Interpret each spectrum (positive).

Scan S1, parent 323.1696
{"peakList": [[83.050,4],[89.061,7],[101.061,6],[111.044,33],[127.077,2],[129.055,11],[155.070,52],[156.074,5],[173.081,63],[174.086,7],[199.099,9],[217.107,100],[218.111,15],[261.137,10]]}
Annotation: The ion is C14H27O8+. Likely class: Fatty Acyls. Eluted at 12.0 min.
Peak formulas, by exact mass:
  261.137 C12H21O6+ (C2H6O2 lost)
  217.107 C10H17O5+
  173.081 C8H13O4+
  129.055 C6H9O3+
  111.044 C6H7O2+
  101.061 C5H9O2+
  89.061 C4H9O2+

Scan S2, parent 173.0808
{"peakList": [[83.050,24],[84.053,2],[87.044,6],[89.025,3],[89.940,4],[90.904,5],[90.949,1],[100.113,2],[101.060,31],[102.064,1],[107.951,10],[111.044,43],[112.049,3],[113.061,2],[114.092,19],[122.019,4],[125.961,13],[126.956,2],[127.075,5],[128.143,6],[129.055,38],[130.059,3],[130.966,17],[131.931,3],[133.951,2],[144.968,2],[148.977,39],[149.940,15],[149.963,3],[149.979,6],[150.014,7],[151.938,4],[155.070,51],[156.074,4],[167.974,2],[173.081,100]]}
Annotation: The ion is C8H13O4+. May be an in-source fragment. Eluted at 11.9 min.
Peak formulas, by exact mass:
  173.081 precursor
  129.055 C6H9O3+ (C2H4O lost)
  127.075 C7H11O2+ (CH2O2 lost)
  113.061 C6H9O2+ (C2H4O2 lost)
  111.044 C6H7O2+ (C2H6O2 lost)
  101.060 C5H9O2+ (C3H4O2 lost)
  89.025 C3H5O3+ (C5H8O lost)
  87.044 C4H7O2+ (C4H6O2 lost)
  83.050 C5H7O+ (C3H6O3 lost)

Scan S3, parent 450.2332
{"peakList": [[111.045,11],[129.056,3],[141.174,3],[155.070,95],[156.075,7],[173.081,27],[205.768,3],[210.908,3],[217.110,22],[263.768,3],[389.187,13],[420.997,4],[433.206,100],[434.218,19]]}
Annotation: The ion is C20H36NO10+. Likely class: Carboxylic acids and derivatives. Eluted at 12.0 min.
Peak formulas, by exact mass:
  433.206 C20H33O10+ (NH3 lost)
  173.081 C8H13O4+
  111.045 C6H7O2+

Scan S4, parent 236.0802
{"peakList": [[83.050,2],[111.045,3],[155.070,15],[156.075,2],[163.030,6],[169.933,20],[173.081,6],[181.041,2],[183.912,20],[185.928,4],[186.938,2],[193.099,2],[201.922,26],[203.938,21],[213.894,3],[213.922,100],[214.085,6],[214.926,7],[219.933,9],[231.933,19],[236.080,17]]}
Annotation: Unknown. Eluted at 12.0 min.

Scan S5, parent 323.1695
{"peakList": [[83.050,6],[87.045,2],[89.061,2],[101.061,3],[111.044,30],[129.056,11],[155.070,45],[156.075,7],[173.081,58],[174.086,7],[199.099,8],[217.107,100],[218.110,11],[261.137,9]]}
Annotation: The ion is C14H27O8+. Likely class: Fatty Acyls. Eluted at 11.9 min.
Peak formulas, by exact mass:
  261.137 C12H21O6+ (C2H6O2 lost)
  217.107 C10H17O5+
  173.081 C8H13O4+
  129.056 C6H9O3+
  111.044 C6H7O2+
  83.050 C5H7O+

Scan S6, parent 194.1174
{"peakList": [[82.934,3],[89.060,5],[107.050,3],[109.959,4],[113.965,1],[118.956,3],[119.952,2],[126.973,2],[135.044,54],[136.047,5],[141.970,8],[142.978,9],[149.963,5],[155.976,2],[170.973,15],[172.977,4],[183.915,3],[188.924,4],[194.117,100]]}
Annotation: The ion is C11H16NO2+. Eluted at 11.9 min.
Peak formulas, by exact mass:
  194.117 precursor
  135.044 C8H7O2+ (C3H9N lost)
  107.050 C7H7O+ (C4H9NO lost)

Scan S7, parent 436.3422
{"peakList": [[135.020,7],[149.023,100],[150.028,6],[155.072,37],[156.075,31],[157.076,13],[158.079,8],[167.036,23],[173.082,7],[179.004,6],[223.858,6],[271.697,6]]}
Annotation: No annotation. Eluted at 11.9 min.

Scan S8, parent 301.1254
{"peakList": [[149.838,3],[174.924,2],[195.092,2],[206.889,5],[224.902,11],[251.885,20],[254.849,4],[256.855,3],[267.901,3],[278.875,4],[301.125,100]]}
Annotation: No annotation. Eluted at 11.9 min.

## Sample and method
Mass spectrometer: Q Exactive
Preparation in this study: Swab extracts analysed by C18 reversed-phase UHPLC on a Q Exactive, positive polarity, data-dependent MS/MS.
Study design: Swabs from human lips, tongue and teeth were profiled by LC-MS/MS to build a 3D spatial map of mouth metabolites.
Method: C18 RP-UHPLC, Q Exactive, positive mode
Run type: standard
Dataset: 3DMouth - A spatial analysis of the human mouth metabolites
